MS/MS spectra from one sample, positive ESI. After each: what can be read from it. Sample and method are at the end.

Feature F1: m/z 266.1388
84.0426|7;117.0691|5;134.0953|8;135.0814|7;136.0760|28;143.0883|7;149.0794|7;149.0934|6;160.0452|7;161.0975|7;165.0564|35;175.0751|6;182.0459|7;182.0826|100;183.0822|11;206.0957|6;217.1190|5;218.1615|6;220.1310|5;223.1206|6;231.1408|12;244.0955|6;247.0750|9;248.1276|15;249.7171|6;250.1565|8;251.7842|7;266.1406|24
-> Composition C14H20NO4+; not identified further. Estimated probability 0.97. RT 2.9 min.
Assigned peaks: 266.1406 C14H20NO4+ (precursor); 248.1276 C14H18NO3+ loss of H2O; 182.0826 C9H12NO3+ loss of C5H8O; 182.0459 C8H8NO4+ loss of C6H12; 175.0751 C11H11O2+ loss of C3H9NO2; 161.0975 C11H13O+ loss of C3H7NO3; 136.0760 C8H10NO+ loss of C6H10O3; 135.0814 C9H11O+ loss of C5H9NO3

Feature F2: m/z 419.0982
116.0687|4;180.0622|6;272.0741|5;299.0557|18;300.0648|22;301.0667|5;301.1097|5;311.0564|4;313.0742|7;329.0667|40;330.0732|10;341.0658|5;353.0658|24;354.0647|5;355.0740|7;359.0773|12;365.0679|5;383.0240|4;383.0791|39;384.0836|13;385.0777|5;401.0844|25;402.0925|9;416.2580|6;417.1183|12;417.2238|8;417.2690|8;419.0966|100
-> Composition C20H19O10+; not identified further. Likely class: Flavonoids. Estimated probability 0.99. RT 3.0 min.
Assigned peaks: 419.0966 C20H19O10+ (precursor); 383.0791 C20H15O8+ loss of 2 H2O; 365.0679 C20H13O7+ loss of 3 H2O; 359.0773 C18H15O8+ loss of C2H4O2; 353.0658 C19H13O7+ loss of CH6O3; 341.0658 C18H13O7+ loss of C2H6O3; 330.0732 C17H14O7+•; 329.0667 C17H13O7+ loss of C3H6O3; 311.0564 C17H11O6+ loss of C3H8O4; 300.0648 C16H12O6+•; 299.0557 C16H11O6+ loss of C4H8O4

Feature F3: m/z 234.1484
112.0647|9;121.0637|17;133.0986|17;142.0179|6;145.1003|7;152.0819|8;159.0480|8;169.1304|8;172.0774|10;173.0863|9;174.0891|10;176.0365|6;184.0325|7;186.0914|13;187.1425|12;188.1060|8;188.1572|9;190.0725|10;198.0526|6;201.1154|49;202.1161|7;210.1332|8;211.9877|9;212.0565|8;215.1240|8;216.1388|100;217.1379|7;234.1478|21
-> Composition C14H20NO2+; not identified further. Estimated probability 0.99. RT 3.1 min.
Assigned peaks: 234.1478 C14H20NO2+ (precursor); 216.1388 C14H18NO+ loss of H2O; 201.1154 C13H15NO+•; 186.0914 C12H12NO+ loss of C2H8O

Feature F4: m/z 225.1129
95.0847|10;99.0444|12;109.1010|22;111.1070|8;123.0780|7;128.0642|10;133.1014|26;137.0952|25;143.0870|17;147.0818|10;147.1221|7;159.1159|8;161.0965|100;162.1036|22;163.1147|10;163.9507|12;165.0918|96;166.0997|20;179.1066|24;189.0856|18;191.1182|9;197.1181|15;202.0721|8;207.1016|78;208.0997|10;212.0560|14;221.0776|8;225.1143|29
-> Composition C12H17O4+; not identified further. Estimated probability 0.99. RT 3.1 min.
Assigned peaks: 225.1143 C12H17O4+ (precursor); 207.1016 C12H15O3+ loss of H2O; 197.1181 C11H17O3+ loss of CO; 179.1066 C11H15O2+ loss of CH2O2; 166.0997 C10H14O2+•; 165.0918 C10H13O2+ loss of C2H4O2; 162.1036 C11H14O+•; 161.0965 C11H13O+ loss of CH2O2 + H2O; 147.0818 C10H11O+ loss of C2H6O3; 133.1014 C10H13+ loss of C2H4O4; 109.1010 C8H13+ loss of C4H4O4; 99.0444 C5H7O2+ loss of C7H10O2

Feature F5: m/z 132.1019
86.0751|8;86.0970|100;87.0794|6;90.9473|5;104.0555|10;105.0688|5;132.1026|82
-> Likely formula C6H13NO2 ([M+H]+, ion C6H14NO2+). Likely class: Carboxylic acids and derivatives. Estimated probability 0.98. RT 3.5 min.
Chance of each structure for C6H13NO2 [M+H]+: Isoleucine, CCC(C)C(N)C(=O)O (0.18); Leucine, CC(C)CC(N)C(=O)O (0.04); something else (0.78)
Assigned peaks: 132.1026 C6H14NO2+ (precursor); 86.0970 C5H12N+ loss of CH2O2

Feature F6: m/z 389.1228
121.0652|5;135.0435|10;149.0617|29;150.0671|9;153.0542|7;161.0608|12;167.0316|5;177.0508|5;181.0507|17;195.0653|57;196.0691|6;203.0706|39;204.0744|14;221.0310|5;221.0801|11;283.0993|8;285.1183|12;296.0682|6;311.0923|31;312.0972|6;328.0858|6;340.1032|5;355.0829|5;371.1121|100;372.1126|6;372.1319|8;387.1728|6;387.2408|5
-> Composition C20H21O8+; not identified further. Estimated probability 0.95. RT 3.8 min.
Assigned peaks: 371.1121 C20H19O7+ loss of H2O; 355.0829 C19H15O7+ loss of CH6O; 311.0923 C18H15O5+ loss of C2H6O3; 221.0310 C7H9O8+ loss of C13H12; 203.0706 C12H11O3+ loss of C8H10O5; 195.0653 C10H11O4+ loss of C10H10O4; 181.0507 C9H9O4+; 161.0608 C10H9O2+; 153.0542 C8H9O3+; 135.0435 C8H7O2+; 121.0652 C8H9O+

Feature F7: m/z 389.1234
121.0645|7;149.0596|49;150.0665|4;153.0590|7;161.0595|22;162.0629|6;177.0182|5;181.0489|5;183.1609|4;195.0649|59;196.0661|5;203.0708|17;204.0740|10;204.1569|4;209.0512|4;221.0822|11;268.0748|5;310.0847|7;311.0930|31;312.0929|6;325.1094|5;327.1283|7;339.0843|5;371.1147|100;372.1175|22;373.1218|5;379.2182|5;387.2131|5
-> Composition C20H21O8+; not identified further. Estimated probability 0.95. RT 3.8 min.
Assigned peaks: 371.1147 C20H19O7+ loss of H2O; 325.1094 C19H17O5+ loss of CH2O2 + H2O; 311.0930 C18H15O5+ loss of C2H6O3; 221.0822 C12H13O4+ loss of C8H8O4; 203.0708 C12H11O3+ loss of C8H10O5; 195.0649 C10H11O4+ loss of C10H10O4; 177.0182 C9H5O4+; 161.0595 C10H9O2+; 149.0596 C9H9O2+; 121.0645 C8H9O+

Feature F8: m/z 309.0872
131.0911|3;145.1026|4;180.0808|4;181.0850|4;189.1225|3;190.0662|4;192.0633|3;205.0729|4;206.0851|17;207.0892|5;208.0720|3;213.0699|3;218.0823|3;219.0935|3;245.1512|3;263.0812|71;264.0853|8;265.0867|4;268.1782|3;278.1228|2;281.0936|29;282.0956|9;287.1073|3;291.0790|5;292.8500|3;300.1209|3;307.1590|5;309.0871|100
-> Likely formula C17H12N2O4 ([M+H]+, ion C17H13N2O4+). Estimated probability 0.93. RT 3.9 min.
Chance of each structure for C17H12N2O4 [M+H]+: Flazin, O=C(O)c1cc2c([nH]c3ccccc32)c(-c2ccc(CO)o2)n1 (0.47); O=C1OCC2=C1C(c1ccccn1)c1cc3c(cc1N2)OCO3 (0.04); something else (0.49)
Assigned peaks: 309.0871 C17H13N2O4+ (precursor); 281.0936 C16H13N2O3+ loss of CO; 263.0812 C16H11N2O2+ loss of CH2O2; 219.0935 C15H11N2+ loss of C2H2O4; 206.0851 C14H10N2+•; 190.0662 C14H8N+ loss of C3H5NO4; 180.0808 C13H10N+ loss of C4H3NO4

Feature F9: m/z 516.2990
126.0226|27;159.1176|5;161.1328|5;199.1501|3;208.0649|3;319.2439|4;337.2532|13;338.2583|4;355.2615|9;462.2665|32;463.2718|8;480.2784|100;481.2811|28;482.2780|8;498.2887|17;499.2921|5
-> Level 2: taurohyocholic acid | C26H45NO7S | [M+H]+ | CC(CCC(=O)NCCS(=O)(=O)O)C1CCC2C3C(O)C(O)C4CC(O)CCC4(C)C3CCC12C. RT 3.9 min.
Assigned peaks: 498.2887 C26H44NO6S+ loss of H2O; 480.2784 C26H42NO5S+ loss of 2 H2O; 337.2532 C24H33O+ loss of C2H13NO6S; 319.2439 C24H31+ loss of C2H15NO7S; 126.0226 C2H8NO3S+

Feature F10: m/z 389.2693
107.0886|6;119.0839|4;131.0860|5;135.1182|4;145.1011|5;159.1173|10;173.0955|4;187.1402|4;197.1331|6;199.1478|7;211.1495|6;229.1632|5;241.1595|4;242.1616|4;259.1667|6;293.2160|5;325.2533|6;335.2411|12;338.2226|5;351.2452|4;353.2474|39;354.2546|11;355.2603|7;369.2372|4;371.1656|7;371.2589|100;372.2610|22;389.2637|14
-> Composition C24H37O4+; not identified further. Likely class: Steroids and steroid derivatives. Estimated probability 1.00. RT 4.6 min.
Chance of each structure: 3beta-Hydroxy-11-oxo-5beta-chol-8-en-24-oic Acid, CC(CCC(=O)O)C1CCC2C3=C(C(=O)CC21C)C1(C)CCC(O)CC1CC3 as [M+H]+ (0.04); 3,12-Diketocholanic acid, CC(CCC(=O)O)C1CCC2C3CCC4CC(=O)CCC4(C)C3CC(=O)C12C as [M+H]+ (0.04); 3beta,7alpha,12alpha-Trihydroxychol-5-en-24-oic Acid, CC(CCC(=O)O)C1CCC2C3C(O)C=C4CC(O)CCC4(C)C3CC(O)C12C as [M+H-H2O]+ (0.03); something else (0.89)
Assigned peaks: 371.2589 C24H35O3+ loss of H2O; 354.2546 C24H34O2+•; 353.2474 C24H33O2+ loss of 2 H2O; 325.2533 C23H33O+ loss of CH2O2 + H2O; 211.1495 C16H19+ loss of C8H18O4; 199.1478 C15H19+ loss of C9H18O4; 197.1331 C15H17+ loss of C9H20O4; 159.1173 C12H15+; 145.1011 C11H13+; 135.1182 C10H15+; 131.0860 C10H11+

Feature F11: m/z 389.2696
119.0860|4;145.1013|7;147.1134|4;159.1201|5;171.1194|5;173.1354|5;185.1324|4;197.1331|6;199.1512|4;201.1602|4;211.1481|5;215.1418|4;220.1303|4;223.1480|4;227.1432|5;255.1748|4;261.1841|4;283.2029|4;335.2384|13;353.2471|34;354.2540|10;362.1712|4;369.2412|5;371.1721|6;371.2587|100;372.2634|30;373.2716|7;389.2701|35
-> Composition C24H37O4+; not identified further. Estimated probability 1.00. RT 4.6 min.
Chance of each structure: 3beta-Hydroxy-11-oxo-5beta-chol-8-en-24-oic Acid, CC(CCC(=O)O)C1CCC2C3=C(C(=O)CC21C)C1(C)CCC(O)CC1CC3 as [M+H]+ (0.04); 3,12-Diketocholanic acid, CC(CCC(=O)O)C1CCC2C3CCC4CC(=O)CCC4(C)C3CC(=O)C12C as [M+H]+ (0.04); 3beta,7alpha,12alpha-Trihydroxychol-5-en-24-oic Acid, CC(CCC(=O)O)C1CCC2C3C(O)C=C4CC(O)CCC4(C)C3CC(O)C12C as [M+H-H2O]+ (0.03); something else (0.89)
Assigned peaks: 389.2701 C24H37O4+ (precursor); 371.2587 C24H35O3+ loss of H2O; 353.2471 C24H33O2+ loss of 2 H2O; 335.2384 C24H31O+ loss of 3 H2O; 227.1432 C16H19O+ loss of C8H18O3; 211.1481 C16H19+ loss of C8H18O4; 197.1331 C15H17+ loss of C9H20O4; 185.1324 C14H17+; 145.1013 C11H13+; 119.0860 C9H11+

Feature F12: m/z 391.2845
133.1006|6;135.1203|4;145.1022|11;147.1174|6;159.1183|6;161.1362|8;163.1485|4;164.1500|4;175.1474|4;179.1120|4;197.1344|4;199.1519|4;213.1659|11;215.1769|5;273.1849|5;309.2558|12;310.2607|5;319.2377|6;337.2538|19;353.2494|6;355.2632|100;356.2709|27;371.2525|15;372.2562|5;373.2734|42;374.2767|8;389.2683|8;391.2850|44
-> Composition C24H39O4+; not identified further. Estimated probability 1.00. RT 4.6 min.
Assigned peaks: 391.2850 C24H39O4+ (precursor); 373.2734 C24H37O3+ loss of H2O; 356.2709 C24H36O2+•; 355.2632 C24H35O2+ loss of 2 H2O; 337.2538 C24H33O+ loss of 3 H2O; 273.1849 C18H25O2+ loss of C6H14O2; 163.1485 C12H19+; 159.1183 C12H15+; 147.1174 C11H15+; 145.1022 C11H13+; 133.1006 C10H13+

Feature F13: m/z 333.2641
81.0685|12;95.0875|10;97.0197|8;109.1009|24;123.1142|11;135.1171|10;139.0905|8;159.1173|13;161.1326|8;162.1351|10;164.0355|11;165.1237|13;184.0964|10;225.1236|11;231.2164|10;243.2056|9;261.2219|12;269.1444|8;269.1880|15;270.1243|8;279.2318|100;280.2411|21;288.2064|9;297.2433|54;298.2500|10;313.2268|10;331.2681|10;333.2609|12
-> Composition C18H37O5+; not identified further. Estimated probability 0.98. RT 4.8 min.
Chance of each structure for C18H36O5 [M+H]+: Isophloionolic acid, O=C(O)CCCCCCCC(O)C(O)CCCCCCCCO (0.14); 9,10,12-trihydroxyoctadecanoic acid, CCCCCCC(O)CC(O)C(O)CCCCCCCC(=O)O (0.13); 9,10,13-trihydroxystearic acid, CCCCCC(O)CCC(O)C(O)CCCCCCCC(=O)O (0.05); 9,10,14-trihydroxyoctadecanoic acid, CCCCC(O)CCCC(O)C(O)CCCCCCCC(=O)O (0.03); something else (0.65)
Assigned peaks: 333.2609 C18H37O5+ (precursor); 297.2433 C18H33O3+ loss of 2 H2O; 279.2318 C18H31O2+ loss of 3 H2O; 261.2219 C18H29O+ loss of H8O4; 161.1326 C12H17+ loss of C6H20O5; 159.1173 C12H15+ loss of C6H22O5; 135.1171 C10H15+ loss of C8H22O5; 109.1009 C8H13+

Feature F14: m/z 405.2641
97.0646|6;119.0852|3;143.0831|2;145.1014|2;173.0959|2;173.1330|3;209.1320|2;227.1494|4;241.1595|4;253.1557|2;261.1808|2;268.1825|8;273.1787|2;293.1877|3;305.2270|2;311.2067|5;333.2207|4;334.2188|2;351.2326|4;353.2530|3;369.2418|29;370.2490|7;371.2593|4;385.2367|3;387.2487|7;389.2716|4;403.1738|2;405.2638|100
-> Likely formula C24H36O5 ([M+H]+, ion C24H37O5+). Estimated probability 0.95. RT 4.9 min.
Chance of each structure for C24H36O5 [M+H]+: 7alpha,12alpha-dihydroxy-3-oxochol-4-en-24-oate, CC(CCC(=O)O)C1CCC2C3C(O)CC4=CC(=O)CCC4(C)C3CC(O)C12C (0.33); 3alpha,12alpha-Dihydroxy-6-oxo-5beta-chol-7-en-24-oic Acid, CC(CCC(=O)O)C1CCC2C3=CC(=O)C4CC(O)CCC4(C)C3CC(O)C21C (0.13); 2beta,3beta-Dihydroxy-6-oxo-5alpha-chol-7-en-24-oic acid, CC(CCC(=O)O)C1CCC2C3=CC(=O)C4CC(O)C(O)CC4(C)C3CCC21C (0.09); CC(CCC(=O)O)C1CCC2C3C(O)CC4=CC(=O)CCC4(C)C3(O)CCC12C (0.04); something else (0.41)
Assigned peaks: 405.2638 C24H37O5+ (precursor); 369.2418 C24H33O3+ loss of 2 H2O; 351.2326 C24H31O2+ loss of 3 H2O; 333.2207 C24H29O+ loss of H8O4; 305.2270 C23H29+ loss of CH8O5; 268.1825 C19H24O+•; 241.1595 C17H21O+ loss of C7H16O4; 209.1320 C16H17+ loss of C8H20O5; 173.1330 C13H17+; 173.0959 C12H13O+; 145.1014 C11H13+; 119.0852 C9H11+; 97.0646 C6H9O+

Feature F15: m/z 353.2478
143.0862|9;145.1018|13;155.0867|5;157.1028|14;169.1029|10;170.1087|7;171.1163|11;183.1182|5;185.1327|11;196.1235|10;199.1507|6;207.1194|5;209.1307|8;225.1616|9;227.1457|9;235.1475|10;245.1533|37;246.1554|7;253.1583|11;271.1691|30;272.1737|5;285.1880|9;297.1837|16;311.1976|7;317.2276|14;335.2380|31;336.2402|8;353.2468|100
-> Composition C24H33O2+; not identified further. May be an in-source fragment. Estimated probability 1.00. RT 5.1 min.
Assigned peaks: 353.2468 C24H33O2+ (precursor); 335.2380 C24H31O+ loss of H2O; 317.2276 C24H29+ loss of 2 H2O; 271.1691 C18H23O2+ loss of C6H10; 253.1583 C18H21O+ loss of C6H12O; 245.1533 C16H21O2+ loss of C8H12; 185.1327 C14H17+ loss of C10H16O2; 183.1182 C14H15+ loss of C10H18O2; 170.1087 C13H14+•; 155.0867 C12H11+ loss of C12H22O2; 145.1018 C11H13+; 143.0862 C11H11+

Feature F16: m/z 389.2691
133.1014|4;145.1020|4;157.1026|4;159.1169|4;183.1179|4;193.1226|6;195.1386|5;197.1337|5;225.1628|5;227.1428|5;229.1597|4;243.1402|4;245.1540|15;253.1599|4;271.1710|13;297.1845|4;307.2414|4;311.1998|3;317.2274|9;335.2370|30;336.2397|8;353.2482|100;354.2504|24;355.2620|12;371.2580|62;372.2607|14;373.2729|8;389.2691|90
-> Composition C24H37O4+; not identified further. Estimated probability 1.00. RT 5.1 min.
Assigned peaks: 389.2691 C24H37O4+ (precursor); 371.2580 C24H35O3+ loss of H2O; 353.2482 C24H33O2+ loss of 2 H2O; 335.2370 C24H31O+ loss of 3 H2O; 317.2274 C24H29+ loss of H8O4; 307.2414 C23H31+ loss of CH6O4; 271.1710 C18H23O2+ loss of C6H14O2; 245.1540 C16H21O2+ loss of C8H16O2; 227.1428 C16H19O+ loss of C8H18O3; 197.1337 C15H17+ loss of C9H20O4; 195.1386 C12H19O2+ loss of C12H18O2; 193.1226 C12H17O2+ loss of C12H20O2; 145.1020 C11H13+

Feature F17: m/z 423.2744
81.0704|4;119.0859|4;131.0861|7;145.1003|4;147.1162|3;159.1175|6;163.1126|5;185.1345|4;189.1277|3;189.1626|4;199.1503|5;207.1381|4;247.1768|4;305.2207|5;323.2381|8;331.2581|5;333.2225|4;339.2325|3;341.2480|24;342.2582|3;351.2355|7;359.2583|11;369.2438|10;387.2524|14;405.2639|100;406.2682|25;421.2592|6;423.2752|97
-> Composition C24H39O6+; not identified further. Estimated probability 0.98. RT 5.4 min.
Assigned peaks: 423.2752 C24H39O6+ (precursor); 405.2639 C24H37O5+ loss of H2O; 387.2524 C24H35O4+ loss of 2 H2O; 369.2438 C24H33O3+ loss of 3 H2O; 359.2583 C23H35O3+ loss of CH2O2 + H2O; 341.2480 C23H33O2+ loss of CH6O4; 323.2381 C23H31O+ loss of CH8O5; 163.1126 C11H15O+; 159.1175 C12H15+; 131.0861 C10H11+; 119.0859 C9H11+; 81.0704 C6H9+

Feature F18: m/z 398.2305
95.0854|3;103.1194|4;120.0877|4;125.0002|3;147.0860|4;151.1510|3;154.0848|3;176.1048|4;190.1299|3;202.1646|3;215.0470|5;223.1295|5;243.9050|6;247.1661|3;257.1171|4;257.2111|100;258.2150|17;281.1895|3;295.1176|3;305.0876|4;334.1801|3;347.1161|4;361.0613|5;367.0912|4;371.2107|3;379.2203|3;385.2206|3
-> lysophosphatidylethanolamine; LPE 12:0; C17H36NO7P; [M+H]+. RT 5.5 min.
Assigned peaks: 257.2111 C15H29O3+ loss of C2H8NO4P; 215.0470 C9H12O4P+ loss of C8H25NO3

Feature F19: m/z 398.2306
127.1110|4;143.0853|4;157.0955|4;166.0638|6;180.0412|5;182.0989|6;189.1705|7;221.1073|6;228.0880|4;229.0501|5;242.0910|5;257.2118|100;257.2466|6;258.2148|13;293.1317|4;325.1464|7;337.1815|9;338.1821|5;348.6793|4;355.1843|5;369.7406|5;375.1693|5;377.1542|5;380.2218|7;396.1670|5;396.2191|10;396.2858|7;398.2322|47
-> LPE 12:0, C17H36NO7P, [M+H]+; lysophosphatidylethanolamine by its class-specific fragments. RT 5.7 min.
Assigned peaks: 398.2322 C17H37NO7P+ (precursor); 380.2218 C17H35NO6P+ loss of H2O; 257.2118 C15H29O3+ loss of C2H8NO4P; 143.0853 C11H11+

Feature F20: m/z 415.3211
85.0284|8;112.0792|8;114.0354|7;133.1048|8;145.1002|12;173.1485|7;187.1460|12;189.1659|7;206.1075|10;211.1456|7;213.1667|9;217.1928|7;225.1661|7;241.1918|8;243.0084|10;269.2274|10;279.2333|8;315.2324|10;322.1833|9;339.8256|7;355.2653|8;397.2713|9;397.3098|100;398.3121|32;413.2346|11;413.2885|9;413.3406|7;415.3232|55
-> Composition C27H43O3+; not identified further. Estimated probability 1.00. RT 5.8 min.
Assigned peaks: 415.3232 C27H43O3+ (precursor); 397.3098 C27H41O2+ loss of H2O; 355.2653 C24H35O2+ loss of C3H8O; 315.2324 C21H31O2+ loss of C6H12O; 279.2333 C18H31O2+ loss of C9H12O; 269.2274 C20H29+ loss of C7H14O3; 85.0284 C4H5O2+

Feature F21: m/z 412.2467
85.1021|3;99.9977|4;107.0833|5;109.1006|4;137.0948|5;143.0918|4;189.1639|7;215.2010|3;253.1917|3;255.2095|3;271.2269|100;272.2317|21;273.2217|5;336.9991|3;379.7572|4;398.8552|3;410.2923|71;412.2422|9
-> Lipid: LPE 13:0 (C18H38NO7P, [M+H]+). RT 6.0 min.
Assigned peaks: 412.2422 C18H39NO7P+ (precursor); 271.2269 C16H31O3+ loss of C2H8NO4P; 189.1639 C14H21+

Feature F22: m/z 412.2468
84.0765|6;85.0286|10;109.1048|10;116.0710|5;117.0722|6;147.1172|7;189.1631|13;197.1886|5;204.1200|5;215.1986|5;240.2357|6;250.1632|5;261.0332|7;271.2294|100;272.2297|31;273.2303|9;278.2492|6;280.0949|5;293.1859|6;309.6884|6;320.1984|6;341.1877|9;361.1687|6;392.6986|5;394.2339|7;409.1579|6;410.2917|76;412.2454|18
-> LPE 13:0, C18H38NO7P, [M+H]+; lysophosphatidylethanolamine by its class-specific fragments. RT 6.0 min.
Assigned peaks: 412.2454 C18H39NO7P+ (precursor); 341.1877 C18H30O4P+ loss of H9NO3; 320.1984 C15H31NO4P+ loss of C3H8O3; 147.1172 C11H15+; 116.0710 C5H10NO2+; 85.0286 C4H5O2+

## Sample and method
Species: Mus musculus
Mass spectrometer: maXis
Preparation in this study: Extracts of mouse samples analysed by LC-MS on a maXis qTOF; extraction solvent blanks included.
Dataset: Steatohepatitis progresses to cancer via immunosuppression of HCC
Tags: HCC, NAFLD, NASH
